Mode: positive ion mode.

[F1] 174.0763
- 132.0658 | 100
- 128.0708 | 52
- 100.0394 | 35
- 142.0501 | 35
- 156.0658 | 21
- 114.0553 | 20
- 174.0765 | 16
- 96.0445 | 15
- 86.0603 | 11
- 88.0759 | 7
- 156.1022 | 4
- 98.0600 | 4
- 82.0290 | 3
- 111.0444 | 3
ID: Composition C7H12NO4+; not identified further. Confidence 1.00. Elutes at 1.3 min.
Peak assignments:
  174.0765 precursor
  156.0658 C7H10NO3+
  142.0501 C6H8NO3+
  132.0658 C5H10NO3+
  128.0708 C6H10NO2+
  114.0553 C5H8NO2+
  100.0394 C4H6NO2+
  98.0600 C5H8NO+
  96.0445 C5H6NO+
  88.0759 C4H10NO+
  86.0603 C4H8NO+

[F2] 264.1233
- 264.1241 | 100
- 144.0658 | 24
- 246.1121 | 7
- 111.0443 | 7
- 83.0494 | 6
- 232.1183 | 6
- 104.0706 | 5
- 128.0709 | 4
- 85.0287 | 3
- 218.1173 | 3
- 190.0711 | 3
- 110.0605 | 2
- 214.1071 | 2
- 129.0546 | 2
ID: Composition C14H18NO4+; not identified further. Confidence 1.00. Elutes at 1.3 min.
Peak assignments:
  264.1241 precursor
  246.1121 C14H16NO3+
  218.1173 C13H16NO2+
  214.1071 C10H16NO4+
  144.0658 C6H10NO3+
  129.0546 C6H9O3+
  128.0709 C6H10NO2+
  111.0443 C6H7O2+
  110.0605 C6H8NO+
  104.0706 C4H10NO2+
  85.0287 C4H5O2+
  83.0494 C5H7O+

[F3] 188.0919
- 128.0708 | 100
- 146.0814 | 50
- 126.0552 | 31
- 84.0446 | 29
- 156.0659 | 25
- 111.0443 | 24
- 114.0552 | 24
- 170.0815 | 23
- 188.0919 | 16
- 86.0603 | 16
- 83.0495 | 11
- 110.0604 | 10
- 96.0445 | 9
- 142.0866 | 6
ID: Composition C8H14NO4+; not identified further. Class: Organooxygen compounds. May be an in-source fragment. Confidence 1.00. Elutes at 1.4 min.
Peak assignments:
  188.0919 precursor
  170.0815 C8H12NO3+
  156.0659 C7H10NO3+
  146.0814 C6H12NO3+
  142.0866 C7H12NO2+
  128.0708 C6H10NO2+
  126.0552 C6H8NO2+
  114.0552 C5H8NO2+
  111.0443 C6H7O2+
  110.0604 C6H8NO+
  96.0445 C5H6NO+
  86.0603 C4H8NO+
  84.0446 C4H6NO+
  83.0495 C5H7O+

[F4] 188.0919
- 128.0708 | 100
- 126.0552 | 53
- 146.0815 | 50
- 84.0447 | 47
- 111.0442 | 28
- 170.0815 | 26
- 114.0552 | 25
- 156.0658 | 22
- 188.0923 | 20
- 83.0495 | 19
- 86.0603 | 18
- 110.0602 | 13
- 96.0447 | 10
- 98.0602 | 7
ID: Composition C8H14NO4+; not identified further. Class: Organooxygen compounds. May be an in-source fragment. Confidence 1.00. Elutes at 1.2 min.
Peak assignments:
  188.0923 precursor
  170.0815 C8H12NO3+
  156.0658 C7H10NO3+
  146.0815 C6H12NO3+
  128.0708 C6H10NO2+
  126.0552 C6H8NO2+
  114.0552 C5H8NO2+
  111.0442 C6H7O2+
  110.0602 C6H8NO+
  98.0602 C5H8NO+
  96.0447 C5H6NO+
  86.0603 C4H8NO+
  84.0447 C4H6NO+
  83.0495 C5H7O+

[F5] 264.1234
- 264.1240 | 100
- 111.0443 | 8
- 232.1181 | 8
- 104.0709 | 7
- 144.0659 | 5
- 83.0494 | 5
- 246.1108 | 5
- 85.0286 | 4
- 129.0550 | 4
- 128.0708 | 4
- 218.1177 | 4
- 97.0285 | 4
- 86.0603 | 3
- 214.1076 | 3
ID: Composition C14H18NO4+; not identified further. Confidence 0.94. Elutes at 1.0 min.
Peak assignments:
  264.1240 precursor
  218.1177 C13H16NO2+
  214.1076 C10H16NO4+
  144.0659 C6H10NO3+
  129.0550 C6H9O3+
  128.0708 C6H10NO2+
  111.0443 C6H7O2+
  104.0709 C4H10NO2+
  97.0285 C5H5O2+
  86.0603 C4H8NO+
  85.0286 C4H5O2+
  83.0494 C5H7O+

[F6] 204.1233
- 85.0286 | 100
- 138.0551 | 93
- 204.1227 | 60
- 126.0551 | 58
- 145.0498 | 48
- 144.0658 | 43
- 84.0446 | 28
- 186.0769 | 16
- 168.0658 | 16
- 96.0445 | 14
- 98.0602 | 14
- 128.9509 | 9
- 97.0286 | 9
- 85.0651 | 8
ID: Composition C9H18NO4+; not identified further. Confidence 0.98. Elutes at 0.8 min.
Peak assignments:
  204.1227 precursor
  145.0498 C6H9O4+
  144.0658 C6H10NO3+
  138.0551 C7H8NO2+
  126.0551 C6H8NO2+
  98.0602 C5H8NO+
  97.0286 C5H5O2+
  96.0445 C5H6NO+
  85.0651 C5H9O+
  85.0286 C4H5O2+
  84.0446 C4H6NO+
Structure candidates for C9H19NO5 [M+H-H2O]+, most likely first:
  3,4,5,6-tetrahydroxy-2-(propan-2-ylamino)hexanal, CC(C)NC(C=O)C(O)C(O)C(O)CO (0.06)
  6-(hydroxymethyl)-3-(propan-2-ylamino)oxane-2,4,5-triol, CC(C)NC1C(O)OC(CO)C(O)C1O (0.06)
  not listed (0.88)

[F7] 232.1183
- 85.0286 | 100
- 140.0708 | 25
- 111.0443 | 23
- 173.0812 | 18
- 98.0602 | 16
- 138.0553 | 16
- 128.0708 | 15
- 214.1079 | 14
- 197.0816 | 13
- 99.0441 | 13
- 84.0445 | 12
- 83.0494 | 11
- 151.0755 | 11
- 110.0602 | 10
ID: Composition C10H18NO5+; not identified further. Confidence 1.00. Elutes at 1.3 min.
Peak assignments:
  214.1079 C10H16NO4+
  197.0816 C10H13O4+
  173.0812 C8H13O4+
  151.0755 C9H11O2+
  140.0708 C7H10NO2+
  138.0553 C7H8NO2+
  128.0708 C6H10NO2+
  111.0443 C6H7O2+
  110.0602 C6H8NO+
  99.0441 C5H7O2+
  98.0602 C5H8NO+
  85.0286 C4H5O2+
  84.0445 C4H6NO+
  83.0494 C5H7O+

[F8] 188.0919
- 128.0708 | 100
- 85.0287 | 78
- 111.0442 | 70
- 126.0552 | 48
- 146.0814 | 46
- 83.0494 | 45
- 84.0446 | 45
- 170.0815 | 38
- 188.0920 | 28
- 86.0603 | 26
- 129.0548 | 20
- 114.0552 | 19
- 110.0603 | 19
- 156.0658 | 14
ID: Composition C8H14NO4+; not identified further. Confidence 1.00. Elutes at 1.1 min.
Peak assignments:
  188.0920 precursor
  170.0815 C8H12NO3+
  156.0658 C7H10NO3+
  146.0814 C6H12NO3+
  129.0548 C6H9O3+
  128.0708 C6H10NO2+
  126.0552 C6H8NO2+
  114.0552 C5H8NO2+
  111.0442 C6H7O2+
  110.0603 C6H8NO+
  86.0603 C4H8NO+
  85.0287 C4H5O2+
  84.0446 C4H6NO+
  83.0494 C5H7O+

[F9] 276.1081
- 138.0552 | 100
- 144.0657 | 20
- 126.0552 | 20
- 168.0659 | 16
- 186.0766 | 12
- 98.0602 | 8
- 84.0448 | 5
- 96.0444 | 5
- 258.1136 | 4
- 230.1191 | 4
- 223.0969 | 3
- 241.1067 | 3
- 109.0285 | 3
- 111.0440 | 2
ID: Composition C11H18NO7+; not identified further. Confidence 1.00. Elutes at 1.4 min.
Peak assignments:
  186.0766 C8H12NO4+
  168.0659 C8H10NO3+
  144.0657 C6H10NO3+
  138.0552 C7H8NO2+
  126.0552 C6H8NO2+
  98.0602 C5H8NO+
  96.0444 C5H6NO+
  84.0448 C4H6NO+

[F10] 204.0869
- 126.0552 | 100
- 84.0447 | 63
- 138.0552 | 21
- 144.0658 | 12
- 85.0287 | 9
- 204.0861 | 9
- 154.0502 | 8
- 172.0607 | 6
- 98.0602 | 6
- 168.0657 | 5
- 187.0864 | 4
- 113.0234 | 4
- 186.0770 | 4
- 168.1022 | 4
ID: Composition C8H14NO5+; not identified further. May be an in-source fragment. Confidence 1.00. Elutes at 0.9 min.
Peak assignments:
  204.0861 precursor
  186.0770 C8H12NO4+
  172.0607 C7H10NO4+
  168.0657 C8H10NO3+
  154.0502 C7H8NO3+
  144.0658 C6H10NO3+
  138.0552 C7H8NO2+
  126.0552 C6H8NO2+
  113.0234 C5H5O3+
  98.0602 C5H8NO+
  85.0287 C4H5O2+
  84.0447 C4H6NO+

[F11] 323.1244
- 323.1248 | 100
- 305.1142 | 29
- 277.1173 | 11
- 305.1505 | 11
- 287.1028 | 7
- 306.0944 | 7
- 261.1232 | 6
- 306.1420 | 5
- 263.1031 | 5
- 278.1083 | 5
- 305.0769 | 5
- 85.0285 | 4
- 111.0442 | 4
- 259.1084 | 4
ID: Composition C15H19N2O6+; not identified further. Confidence 0.99. Elutes at 1.2 min.
Peak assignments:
  323.1248 precursor
  305.1142 C15H17N2O5+
  287.1028 C15H15N2O4+
  263.1031 C13H15N2O4+
  261.1232 C14H17N2O3+
  259.1084 C14H15N2O3+
  111.0442 C6H7O2+
  85.0285 C4H5O2+

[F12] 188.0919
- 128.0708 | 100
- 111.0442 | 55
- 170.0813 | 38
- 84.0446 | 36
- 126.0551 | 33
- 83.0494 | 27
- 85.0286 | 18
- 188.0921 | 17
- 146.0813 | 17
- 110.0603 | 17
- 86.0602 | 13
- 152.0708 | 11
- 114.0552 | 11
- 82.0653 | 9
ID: Composition C8H14NO4+; not identified further. Confidence 1.00. Elutes at 0.8 min.
Peak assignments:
  188.0921 precursor
  170.0813 C8H12NO3+
  152.0708 C8H10NO2+
  146.0813 C6H12NO3+
  128.0708 C6H10NO2+
  126.0551 C6H8NO2+
  114.0552 C5H8NO2+
  111.0442 C6H7O2+
  110.0603 C6H8NO+
  86.0602 C4H8NO+
  85.0286 C4H5O2+
  84.0446 C4H6NO+
  83.0494 C5H7O+
  82.0653 C5H8N+

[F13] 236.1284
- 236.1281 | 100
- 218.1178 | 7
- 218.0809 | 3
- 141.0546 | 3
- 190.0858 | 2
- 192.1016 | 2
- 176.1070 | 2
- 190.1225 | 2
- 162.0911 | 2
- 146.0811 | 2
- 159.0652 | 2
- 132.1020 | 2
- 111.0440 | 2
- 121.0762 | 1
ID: Composition C13H18NO3+; not identified further. Confidence 1.00. Elutes at 1.3 min.
Peak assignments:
  236.1281 precursor
  218.1178 C13H16NO2+
  192.1016 C11H14NO2+
  190.1225 C12H16NO+
  190.0858 C11H12NO2+
  176.1070 C11H14NO+
  162.0911 C10H12NO+
  146.0811 C6H12NO3+
  141.0546 C7H9O3+
  132.1020 C6H14NO2+
  111.0440 C6H7O2+

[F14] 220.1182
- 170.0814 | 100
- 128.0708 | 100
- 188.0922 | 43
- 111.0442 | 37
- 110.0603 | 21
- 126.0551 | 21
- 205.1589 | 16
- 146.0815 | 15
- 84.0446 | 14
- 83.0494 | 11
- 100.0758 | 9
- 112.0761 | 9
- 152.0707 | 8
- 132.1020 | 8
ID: Likely formula C9H17NO5 ([M+H]+, ion C9H18NO5+). Confidence 0.97. Elutes at 1.4 min.
Peak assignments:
  188.0922 C8H14NO4+
  170.0814 C8H12NO3+
  152.0707 C8H10NO2+
  146.0815 C6H12NO3+
  132.1020 C6H14NO2+
  128.0708 C6H10NO2+
  126.0551 C6H8NO2+
  112.0761 C6H10NO+
  111.0442 C6H7O2+
  110.0603 C6H8NO+
  100.0758 C5H10NO+
  84.0446 C4H6NO+
  83.0494 C5H7O+

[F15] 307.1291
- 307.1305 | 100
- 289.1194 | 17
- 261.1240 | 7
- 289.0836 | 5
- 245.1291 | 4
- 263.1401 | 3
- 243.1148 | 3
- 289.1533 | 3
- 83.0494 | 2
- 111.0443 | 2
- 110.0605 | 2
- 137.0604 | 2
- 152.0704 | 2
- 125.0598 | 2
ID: Composition C15H19N2O5+; not identified further. Confidence 1.00. Elutes at 1.4 min.
Peak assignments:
  307.1305 precursor
  289.1194 C15H17N2O4+
  263.1401 C14H19N2O3+
  261.1240 C14H17N2O3+
  245.1291 C14H17N2O2+
  152.0704 C8H10NO2+
  137.0604 C8H9O2+
  125.0598 C7H9O2+
  111.0443 C6H7O2+
  110.0605 C6H8NO+
  83.0494 C5H7O+

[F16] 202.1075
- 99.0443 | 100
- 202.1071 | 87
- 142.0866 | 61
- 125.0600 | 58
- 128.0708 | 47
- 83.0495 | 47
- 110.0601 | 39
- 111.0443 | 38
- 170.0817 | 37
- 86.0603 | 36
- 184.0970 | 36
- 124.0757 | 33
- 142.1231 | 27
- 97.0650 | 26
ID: Composition C9H16NO4+; not identified further. Confidence 1.00. Elutes at 1.3 min.
Peak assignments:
  202.1071 precursor
  184.0970 C9H14NO3+
  170.0817 C8H12NO3+
  142.0866 C7H12NO2+
  128.0708 C6H10NO2+
  125.0600 C7H9O2+
  124.0757 C7H10NO+
  111.0443 C6H7O2+
  110.0601 C6H8NO+
  99.0443 C5H7O2+
  97.0650 C6H9O+
  86.0603 C4H8NO+
  83.0495 C5H7O+

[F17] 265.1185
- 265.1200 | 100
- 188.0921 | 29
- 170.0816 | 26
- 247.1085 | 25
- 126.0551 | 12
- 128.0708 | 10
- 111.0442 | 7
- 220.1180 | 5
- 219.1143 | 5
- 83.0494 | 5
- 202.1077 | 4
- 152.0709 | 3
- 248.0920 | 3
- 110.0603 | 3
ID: Composition C13H17N2O4+; not identified further. Confidence 0.99. Elutes at 1.2 min.
Peak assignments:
  265.1200 precursor
  248.0920 C13H14NO4+
  247.1085 C13H15N2O3+
  188.0921 C8H14NO4+
  170.0816 C8H12NO3+
  152.0709 C8H10NO2+
  128.0708 C6H10NO2+
  126.0551 C6H8NO2+
  111.0442 C6H7O2+
  110.0603 C6H8NO+
  83.0494 C5H7O+

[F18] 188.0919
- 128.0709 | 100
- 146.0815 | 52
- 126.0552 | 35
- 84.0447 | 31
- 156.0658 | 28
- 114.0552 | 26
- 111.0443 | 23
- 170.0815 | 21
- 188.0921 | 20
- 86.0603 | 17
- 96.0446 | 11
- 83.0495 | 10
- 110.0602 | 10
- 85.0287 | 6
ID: Composition C8H14NO4+; not identified further. May be an in-source fragment. Confidence 1.00. Elutes at 1.3 min.
Peak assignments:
  188.0921 precursor
  170.0815 C8H12NO3+
  156.0658 C7H10NO3+
  146.0815 C6H12NO3+
  128.0709 C6H10NO2+
  126.0552 C6H8NO2+
  114.0552 C5H8NO2+
  111.0443 C6H7O2+
  110.0602 C6H8NO+
  96.0446 C5H6NO+
  86.0603 C4H8NO+
  85.0287 C4H5O2+
  84.0447 C4H6NO+
  83.0495 C5H7O+

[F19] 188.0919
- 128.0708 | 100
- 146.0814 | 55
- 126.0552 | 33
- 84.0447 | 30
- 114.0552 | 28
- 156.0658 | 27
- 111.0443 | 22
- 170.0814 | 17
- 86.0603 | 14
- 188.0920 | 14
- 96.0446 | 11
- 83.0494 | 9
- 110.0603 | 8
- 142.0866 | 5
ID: Composition C8H14NO4+; not identified further. May be an in-source fragment. Confidence 1.00. Elutes at 1.5 min.
Peak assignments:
  188.0920 precursor
  170.0814 C8H12NO3+
  156.0658 C7H10NO3+
  146.0814 C6H12NO3+
  142.0866 C7H12NO2+
  128.0708 C6H10NO2+
  126.0552 C6H8NO2+
  114.0552 C5H8NO2+
  111.0443 C6H7O2+
  110.0603 C6H8NO+
  96.0446 C5H6NO+
  86.0603 C4H8NO+
  84.0447 C4H6NO+
  83.0494 C5H7O+

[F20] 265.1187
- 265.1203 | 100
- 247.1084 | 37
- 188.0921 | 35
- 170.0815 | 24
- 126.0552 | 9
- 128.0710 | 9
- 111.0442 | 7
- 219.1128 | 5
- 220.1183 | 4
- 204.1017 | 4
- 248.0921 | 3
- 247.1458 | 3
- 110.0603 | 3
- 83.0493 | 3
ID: Composition C13H17N2O4+; not identified further. Confidence 0.99. Elutes at 1.3 min.
Peak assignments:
  265.1203 precursor
  248.0921 C13H14NO4+
  247.1084 C13H15N2O3+
  219.1128 C12H15N2O2+
  204.1017 C12H14NO2+
  188.0921 C8H14NO4+
  170.0815 C8H12NO3+
  128.0710 C6H10NO2+
  126.0552 C6H8NO2+
  111.0442 C6H7O2+
  110.0603 C6H8NO+
  83.0493 C5H7O+

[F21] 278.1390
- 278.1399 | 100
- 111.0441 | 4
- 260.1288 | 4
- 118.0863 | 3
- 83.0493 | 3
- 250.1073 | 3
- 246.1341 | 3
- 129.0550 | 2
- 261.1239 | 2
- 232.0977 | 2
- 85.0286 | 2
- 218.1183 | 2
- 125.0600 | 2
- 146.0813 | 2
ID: Composition C15H20NO4+; not identified further. Confidence 0.99. Elutes at 1.4 min.
Peak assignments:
  278.1399 precursor
  260.1288 C15H18NO3+
  250.1073 C13H16NO4+
  232.0977 C13H14NO3+
  218.1183 C13H16NO2+
  146.0813 C6H12NO3+
  129.0550 C6H9O3+
  125.0600 C7H9O2+
  118.0863 C5H12NO2+
  111.0441 C6H7O2+
  85.0286 C4H5O2+
  83.0493 C5H7O+

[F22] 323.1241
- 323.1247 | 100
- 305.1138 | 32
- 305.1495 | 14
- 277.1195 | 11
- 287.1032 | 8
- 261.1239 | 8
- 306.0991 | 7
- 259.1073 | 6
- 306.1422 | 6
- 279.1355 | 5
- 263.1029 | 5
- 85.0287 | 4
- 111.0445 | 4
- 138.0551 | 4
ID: Composition C15H19N2O6+; not identified further. Confidence 0.99. Elutes at 1.4 min.
Peak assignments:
  323.1247 precursor
  305.1138 C15H17N2O5+
  287.1032 C15H15N2O4+
  277.1195 C14H17N2O4+
  263.1029 C13H15N2O4+
  261.1239 C14H17N2O3+
  259.1073 C14H15N2O3+
  138.0551 C7H8NO2+
  111.0445 C6H7O2+
  85.0287 C4H5O2+

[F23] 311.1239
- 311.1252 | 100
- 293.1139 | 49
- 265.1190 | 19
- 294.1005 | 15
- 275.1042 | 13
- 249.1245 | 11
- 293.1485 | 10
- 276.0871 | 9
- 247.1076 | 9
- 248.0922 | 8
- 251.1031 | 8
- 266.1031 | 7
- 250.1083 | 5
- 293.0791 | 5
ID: Likely formula C14H18N2O6 ([M+H]+, ion C14H19N2O6+). Confidence 0.86. Elutes at 1.2 min.
Peak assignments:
  311.1252 precursor
  293.1139 C14H17N2O5+
  276.0871 C14H14NO5+
  266.1031 C13H16NO5+
  265.1190 C13H17N2O4+
  251.1031 C12H15N2O4+
  250.1083 C13H16NO4+
  249.1245 C13H17N2O3+
  248.0922 C13H14NO4+
  247.1076 C13H15N2O3+

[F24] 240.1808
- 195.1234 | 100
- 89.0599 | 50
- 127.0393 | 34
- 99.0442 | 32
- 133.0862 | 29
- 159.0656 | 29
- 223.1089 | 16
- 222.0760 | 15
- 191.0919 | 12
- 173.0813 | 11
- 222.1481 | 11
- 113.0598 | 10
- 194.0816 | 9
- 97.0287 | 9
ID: Likely formula C10H22O5 ([M+NH4]+, ion C10H26NO5+). Confidence 0.91. Elutes at 1.5 min.
Peak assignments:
  195.1234 C8H19O5+
  113.0598 C6H9O2+
  99.0442 C5H7O2+
  97.0287 C5H5O2+
  89.0599 C4H9O2+

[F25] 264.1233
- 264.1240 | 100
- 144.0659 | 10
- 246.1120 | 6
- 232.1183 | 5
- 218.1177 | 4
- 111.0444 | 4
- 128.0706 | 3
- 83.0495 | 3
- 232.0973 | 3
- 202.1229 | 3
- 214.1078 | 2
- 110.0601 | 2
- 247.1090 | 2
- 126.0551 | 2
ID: Composition C14H18NO4+; not identified further. Confidence 1.00. Elutes at 1.4 min.
Peak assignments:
  264.1240 precursor
  246.1120 C14H16NO3+
  232.0973 C13H14NO3+
  218.1177 C13H16NO2+
  214.1078 C10H16NO4+
  202.1229 C13H16NO+
  144.0659 C6H10NO3+
  128.0706 C6H10NO2+
  126.0551 C6H8NO2+
  111.0444 C6H7O2+
  110.0601 C6H8NO+
  83.0495 C5H7O+

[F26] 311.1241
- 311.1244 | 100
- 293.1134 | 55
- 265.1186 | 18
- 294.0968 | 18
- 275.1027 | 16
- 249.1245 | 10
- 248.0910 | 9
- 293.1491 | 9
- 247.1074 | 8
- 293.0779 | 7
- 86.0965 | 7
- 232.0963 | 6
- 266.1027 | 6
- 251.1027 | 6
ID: Likely formula C14H18N2O6 ([M+H]+, ion C14H19N2O6+). Confidence 0.87. Elutes at 1.3 min.
Peak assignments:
  311.1244 precursor
  294.0968 C14H16NO6+
  293.1134 C14H17N2O5+
  275.1027 C14H15N2O4+
  266.1027 C13H16NO5+
  265.1186 C13H17N2O4+
  251.1027 C12H15N2O4+
  249.1245 C13H17N2O3+
  247.1074 C13H15N2O3+
  232.0963 C13H14NO3+
  86.0965 C5H12N+

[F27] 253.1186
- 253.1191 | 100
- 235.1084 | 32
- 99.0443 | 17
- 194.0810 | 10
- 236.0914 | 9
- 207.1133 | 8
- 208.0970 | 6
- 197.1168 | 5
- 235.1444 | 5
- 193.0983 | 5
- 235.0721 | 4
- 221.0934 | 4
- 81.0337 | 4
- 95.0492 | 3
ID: Composition C12H17N2O4+; not identified further. Confidence 0.99. Elutes at 1.5 min.
Peak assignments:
  253.1191 precursor
  236.0914 C12H14NO4+
  235.1084 C12H15N2O3+
  221.0934 C11H13N2O3+
  208.0970 C11H14NO3+
  207.1133 C11H15N2O2+
  197.1168 C11H17O3+
  194.0810 C10H12NO3+
  193.0983 C10H13N2O2+
  99.0443 C5H7O2+
  95.0492 C6H7O+
  81.0337 C5H5O+

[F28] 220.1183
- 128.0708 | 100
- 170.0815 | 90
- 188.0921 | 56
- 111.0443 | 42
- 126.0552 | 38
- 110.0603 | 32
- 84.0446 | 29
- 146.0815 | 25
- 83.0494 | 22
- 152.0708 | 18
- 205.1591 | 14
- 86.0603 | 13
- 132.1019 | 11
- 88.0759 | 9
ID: Composition C9H18NO5+; not identified further. Confidence 1.00. Elutes at 1.2 min.
Peak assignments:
  188.0921 C8H14NO4+
  170.0815 C8H12NO3+
  152.0708 C8H10NO2+
  146.0815 C6H12NO3+
  132.1019 C6H14NO2+
  128.0708 C6H10NO2+
  126.0552 C6H8NO2+
  111.0443 C6H7O2+
  110.0603 C6H8NO+
  88.0759 C4H10NO+
  86.0603 C4H8NO+
  84.0446 C4H6NO+
  83.0494 C5H7O+

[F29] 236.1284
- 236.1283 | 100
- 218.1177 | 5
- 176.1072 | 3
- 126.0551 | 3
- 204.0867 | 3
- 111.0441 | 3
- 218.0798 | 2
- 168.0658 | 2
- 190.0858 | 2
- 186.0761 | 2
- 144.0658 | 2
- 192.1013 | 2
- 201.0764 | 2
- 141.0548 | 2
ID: Composition C13H18NO3+; not identified further. Confidence 0.99. Elutes at 1.0 min.
Peak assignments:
  236.1283 precursor
  218.1177 C13H16NO2+
  192.1013 C11H14NO2+
  190.0858 C11H12NO2+
  176.1072 C11H14NO+
  168.0658 C8H10NO3+
  144.0658 C6H10NO3+
  141.0548 C7H9O3+
  126.0551 C6H8NO2+
  111.0441 C6H7O2+

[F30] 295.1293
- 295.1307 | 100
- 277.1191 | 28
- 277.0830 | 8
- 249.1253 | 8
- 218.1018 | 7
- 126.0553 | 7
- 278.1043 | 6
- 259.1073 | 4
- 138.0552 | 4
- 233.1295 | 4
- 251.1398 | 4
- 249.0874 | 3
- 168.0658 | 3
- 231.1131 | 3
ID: Composition C14H19N2O5+; not identified further. Confidence 1.00. Elutes at 1.3 min.
Peak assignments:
  295.1307 precursor
  277.1191 C14H17N2O4+
  259.1073 C14H15N2O3+
  251.1398 C13H19N2O3+
  249.0874 C12H13N2O4+
  233.1295 C13H17N2O2+
  231.1131 C13H15N2O2+
  218.1018 C9H16NO5+
  168.0658 C8H10NO3+
  138.0552 C7H8NO2+
  126.0553 C6H8NO2+

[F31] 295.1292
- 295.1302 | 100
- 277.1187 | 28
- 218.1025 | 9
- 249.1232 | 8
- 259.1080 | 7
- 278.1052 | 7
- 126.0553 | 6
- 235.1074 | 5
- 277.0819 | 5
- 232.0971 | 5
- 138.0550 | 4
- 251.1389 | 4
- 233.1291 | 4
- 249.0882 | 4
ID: Composition C14H19N2O5+; not identified further. Confidence 1.00. Elutes at 1.4 min.
Peak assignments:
  295.1302 precursor
  277.1187 C14H17N2O4+
  259.1080 C14H15N2O3+
  251.1389 C13H19N2O3+
  249.1232 C13H17N2O3+
  249.0882 C12H13N2O4+
  235.1074 C12H15N2O3+
  233.1291 C13H17N2O2+
  232.0971 C13H14NO3+
  218.1025 C9H16NO5+
  138.0550 C7H8NO2+
  126.0553 C6H8NO2+

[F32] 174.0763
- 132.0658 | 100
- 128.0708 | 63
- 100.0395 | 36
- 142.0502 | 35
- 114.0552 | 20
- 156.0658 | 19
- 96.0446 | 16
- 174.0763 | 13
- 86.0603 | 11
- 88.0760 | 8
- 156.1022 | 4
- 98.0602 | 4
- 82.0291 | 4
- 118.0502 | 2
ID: Composition C7H12NO4+; not identified further. Confidence 1.00. Elutes at 1.5 min.
Peak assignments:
  174.0763 precursor
  156.0658 C7H10NO3+
  142.0502 C6H8NO3+
  132.0658 C5H10NO3+
  128.0708 C6H10NO2+
  114.0552 C5H8NO2+
  100.0395 C4H6NO2+
  96.0446 C5H6NO+
  88.0760 C4H10NO+
  86.0603 C4H8NO+

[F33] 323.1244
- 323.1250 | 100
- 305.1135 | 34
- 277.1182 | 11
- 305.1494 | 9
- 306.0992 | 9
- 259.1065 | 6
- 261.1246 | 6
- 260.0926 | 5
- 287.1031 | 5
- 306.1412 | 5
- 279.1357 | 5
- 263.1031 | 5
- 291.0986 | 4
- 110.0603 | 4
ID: Composition C15H19N2O6+; not identified further. Confidence 0.99. Elutes at 1.5 min.
Peak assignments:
  323.1250 precursor
  305.1135 C15H17N2O5+
  291.0986 C14H15N2O5+
  287.1031 C15H15N2O4+
  277.1182 C14H17N2O4+
  263.1031 C13H15N2O4+
  261.1246 C14H17N2O3+
  260.0926 C14H14NO4+
  110.0603 C6H8NO+

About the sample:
Source given for the study: Ocean Environmental Samples
MS platform: Q Exactive
Study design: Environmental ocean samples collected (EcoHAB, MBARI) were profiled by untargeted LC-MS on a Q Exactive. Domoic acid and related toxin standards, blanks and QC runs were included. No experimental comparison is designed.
Method: Q Exactive
Dataset: 220420 EcoHABMBARI0421 EnvMetabOrbi
